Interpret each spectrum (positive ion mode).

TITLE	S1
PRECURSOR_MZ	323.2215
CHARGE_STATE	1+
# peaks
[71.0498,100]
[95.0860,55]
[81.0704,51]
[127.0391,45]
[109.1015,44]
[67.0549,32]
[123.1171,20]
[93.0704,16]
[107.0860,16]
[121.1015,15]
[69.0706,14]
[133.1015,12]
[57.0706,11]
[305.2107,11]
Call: Composition C19H31O4+; not identified further. Confidence 0.99. RT = 661 s

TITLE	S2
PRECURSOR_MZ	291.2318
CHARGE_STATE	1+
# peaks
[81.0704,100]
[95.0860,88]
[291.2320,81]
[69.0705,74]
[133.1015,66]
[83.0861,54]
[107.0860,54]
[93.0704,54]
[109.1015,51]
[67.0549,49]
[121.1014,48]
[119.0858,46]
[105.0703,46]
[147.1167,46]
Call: Composition C19H31O2+; not identified further. Confidence 1.00. RT = 662 s

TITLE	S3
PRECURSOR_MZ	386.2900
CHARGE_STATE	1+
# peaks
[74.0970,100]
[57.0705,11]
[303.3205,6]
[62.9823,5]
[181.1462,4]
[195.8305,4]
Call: Fragment formulas: 74.0970 C4H12N+, 57.0705 C4H9+. Composition C21H40NO5+; not identified further. Confidence 0.97. RT = 663 s

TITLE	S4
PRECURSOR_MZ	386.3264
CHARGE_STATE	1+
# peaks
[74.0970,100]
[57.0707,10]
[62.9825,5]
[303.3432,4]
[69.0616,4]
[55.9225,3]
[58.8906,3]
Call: Fragment formulas: 74.0970 C4H12N+, 57.0707 C4H9+. Composition C22H44NO4+; not identified further. Confidence 1.00. RT = 663 s

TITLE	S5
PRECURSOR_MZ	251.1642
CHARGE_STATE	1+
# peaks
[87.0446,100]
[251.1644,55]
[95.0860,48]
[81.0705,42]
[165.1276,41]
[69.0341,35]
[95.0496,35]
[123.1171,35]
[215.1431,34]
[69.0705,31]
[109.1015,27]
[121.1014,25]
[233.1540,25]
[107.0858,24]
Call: C15H23O3+; most likely C15H22O3 as [M+H]+. No structure assigned. Confidence 0.73. RT = 663 s

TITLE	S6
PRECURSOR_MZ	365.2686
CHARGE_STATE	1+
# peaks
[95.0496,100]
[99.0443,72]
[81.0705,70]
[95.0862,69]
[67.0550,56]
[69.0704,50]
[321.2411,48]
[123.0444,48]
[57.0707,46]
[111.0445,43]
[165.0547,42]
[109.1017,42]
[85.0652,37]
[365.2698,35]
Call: Main product ions: 99.0443 C5H7O2+, 95.0496 C6H7O+. Composition C22H37O4+; not identified further. Confidence 0.98. RT = 664 s.
Structure candidates for C22H36O4 [M+H]+, most likely first: 2-[(E)-hexadec-14-enoyl]-3,4-dihydroxycyclohex-2-en-1-one, CC=CCCCCCCCCCCCCC(=O)C1=C(O)C(O)CCC1=O 0.17 | methyl 2-[5-[8-(3-oxopropyl)dodecyl]furan-2-yl]acetate, CCCCC(CCC=O)CCCCCCCc1ccc(CC(=O)OC)o1 0.04 | something else 0.79

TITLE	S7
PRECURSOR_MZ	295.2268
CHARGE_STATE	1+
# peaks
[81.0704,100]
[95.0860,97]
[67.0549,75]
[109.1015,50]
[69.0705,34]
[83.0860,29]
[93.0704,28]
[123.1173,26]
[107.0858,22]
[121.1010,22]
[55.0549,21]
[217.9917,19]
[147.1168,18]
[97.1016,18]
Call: Fragments: 95.0860 C7H11+, 81.0704 C6H9+, 67.0549 C5H7+. Composition C18H31O3+; not identified further. Confidence 1.00. RT = 666 s

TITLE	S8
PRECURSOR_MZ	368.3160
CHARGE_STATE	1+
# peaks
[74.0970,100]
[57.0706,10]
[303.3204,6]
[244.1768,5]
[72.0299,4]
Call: Main product ions: 74.0970 C4H12N+, 57.0706 C4H9+. Composition C22H42NO3+; not identified further. Confidence 0.95. RT = 671 s

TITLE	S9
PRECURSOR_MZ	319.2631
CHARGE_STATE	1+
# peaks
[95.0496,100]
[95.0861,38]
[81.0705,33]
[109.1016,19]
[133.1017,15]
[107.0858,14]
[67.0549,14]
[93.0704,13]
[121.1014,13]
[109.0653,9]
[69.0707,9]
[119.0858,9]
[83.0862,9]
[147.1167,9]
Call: Composition C21H35O2+; not identified further. Confidence 1.00. RT = 672 s

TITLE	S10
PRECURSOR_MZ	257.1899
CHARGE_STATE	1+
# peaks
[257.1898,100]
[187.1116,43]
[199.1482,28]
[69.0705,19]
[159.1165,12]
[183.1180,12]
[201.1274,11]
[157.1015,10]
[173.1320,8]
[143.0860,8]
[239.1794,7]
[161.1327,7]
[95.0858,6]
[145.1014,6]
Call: Fragment formulas: 199.1482 C15H19+, 187.1116 C13H15O+, 159.1165 C12H15+, 69.0705 C5H9+. Composition C18H25O+; not identified further. Confidence 1.00. RT = 678 s

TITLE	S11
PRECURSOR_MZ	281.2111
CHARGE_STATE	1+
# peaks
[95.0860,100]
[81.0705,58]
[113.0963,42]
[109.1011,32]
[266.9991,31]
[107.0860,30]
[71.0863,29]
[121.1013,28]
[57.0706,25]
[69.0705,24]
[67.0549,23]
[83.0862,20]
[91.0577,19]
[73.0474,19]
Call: Assigned ions: 95.0860 C7H11+, 81.0705 C6H9+. Composition C17H29O3+; not identified further. Confidence 1.00. RT = 680 s

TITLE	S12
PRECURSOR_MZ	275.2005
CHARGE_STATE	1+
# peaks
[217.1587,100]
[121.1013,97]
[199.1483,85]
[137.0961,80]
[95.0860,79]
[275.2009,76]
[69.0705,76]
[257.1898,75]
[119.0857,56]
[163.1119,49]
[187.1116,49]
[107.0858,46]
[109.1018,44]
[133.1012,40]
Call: Composition C18H27O2+; not identified further. Confidence 1.00. RT = 682 s

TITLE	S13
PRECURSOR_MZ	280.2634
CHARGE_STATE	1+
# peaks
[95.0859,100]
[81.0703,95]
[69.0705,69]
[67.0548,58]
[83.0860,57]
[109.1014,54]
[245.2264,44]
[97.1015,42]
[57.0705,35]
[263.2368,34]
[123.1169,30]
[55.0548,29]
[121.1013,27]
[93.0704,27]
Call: Main product ions: 95.0859 C7H11+, 81.0703 C6H9+, 69.0705 C5H9+, 67.0548 C5H7+. Composition C18H34NO+; not identified further. Confidence 1.00. RT = 683 s

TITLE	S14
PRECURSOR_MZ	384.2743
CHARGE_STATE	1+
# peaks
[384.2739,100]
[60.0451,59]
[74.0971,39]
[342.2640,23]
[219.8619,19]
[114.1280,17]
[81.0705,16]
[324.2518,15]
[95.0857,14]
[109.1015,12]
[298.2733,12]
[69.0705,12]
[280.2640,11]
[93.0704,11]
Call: Assigned ions: 342.2640 C19H36NO4+, 114.1280 C7H16N+, 74.0971 C4H12N+, 60.0451 C2H6NO+. Composition C21H38NO5+; not identified further. Confidence 0.94. RT = 685 s

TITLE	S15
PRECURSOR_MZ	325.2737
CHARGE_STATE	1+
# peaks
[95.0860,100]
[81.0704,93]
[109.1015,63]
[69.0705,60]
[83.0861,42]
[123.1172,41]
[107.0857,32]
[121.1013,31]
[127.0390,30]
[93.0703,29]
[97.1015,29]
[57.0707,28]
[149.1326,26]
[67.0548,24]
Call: Fragments: 109.1015 C8H13+, 95.0860 C7H11+, 81.0704 C6H9+, 69.0705 C5H9+. Composition C20H37O3+; not identified further. Confidence 1.00. RT = 693 s

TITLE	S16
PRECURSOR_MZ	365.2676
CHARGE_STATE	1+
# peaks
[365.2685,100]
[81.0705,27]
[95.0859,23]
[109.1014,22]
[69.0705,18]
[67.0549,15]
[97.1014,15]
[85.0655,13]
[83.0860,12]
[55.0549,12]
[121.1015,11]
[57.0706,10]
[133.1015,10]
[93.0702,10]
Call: Composition C22H37O4+; not identified further. Confidence 0.99. RT = 693 s

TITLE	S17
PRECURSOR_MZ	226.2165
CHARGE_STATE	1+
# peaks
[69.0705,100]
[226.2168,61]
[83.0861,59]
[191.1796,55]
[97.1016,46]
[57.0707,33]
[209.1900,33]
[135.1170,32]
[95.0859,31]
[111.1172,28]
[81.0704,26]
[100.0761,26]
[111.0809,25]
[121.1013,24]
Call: Composition C14H28NO+; not identified further. Class: Fatty Acyls. Confidence 1.00. RT = 695 s

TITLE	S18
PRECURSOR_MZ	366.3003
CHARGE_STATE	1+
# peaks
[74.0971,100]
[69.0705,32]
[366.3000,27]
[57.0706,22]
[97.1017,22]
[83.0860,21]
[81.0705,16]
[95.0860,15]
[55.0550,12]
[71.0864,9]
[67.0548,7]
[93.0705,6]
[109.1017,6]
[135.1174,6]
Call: Composition C22H40NO3+; not identified further. Confidence 1.00. RT = 698 s

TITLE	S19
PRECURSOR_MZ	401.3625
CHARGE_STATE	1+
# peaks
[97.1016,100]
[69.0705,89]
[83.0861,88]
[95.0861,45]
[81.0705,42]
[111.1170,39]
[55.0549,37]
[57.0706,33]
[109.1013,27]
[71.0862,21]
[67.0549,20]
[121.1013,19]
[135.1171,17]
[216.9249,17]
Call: C24H49O4+; most likely C24H48O4 as [M+H]+. No structure assigned. Confidence 0.92. RT = 699 s

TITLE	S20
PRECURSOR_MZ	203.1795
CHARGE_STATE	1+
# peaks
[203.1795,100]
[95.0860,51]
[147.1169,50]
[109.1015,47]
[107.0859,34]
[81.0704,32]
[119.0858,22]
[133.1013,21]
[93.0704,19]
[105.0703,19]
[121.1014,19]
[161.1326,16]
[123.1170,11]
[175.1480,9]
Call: Composition C15H23+; not identified further. Confidence 1.00. RT = 700 s

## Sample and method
Organism: Nostoc punctiforme PCC 73102
Acquired on: Q Exactive HF
Material: culture supernatant (SPE)
Extract: solid-phase extraction of supernatant
Method: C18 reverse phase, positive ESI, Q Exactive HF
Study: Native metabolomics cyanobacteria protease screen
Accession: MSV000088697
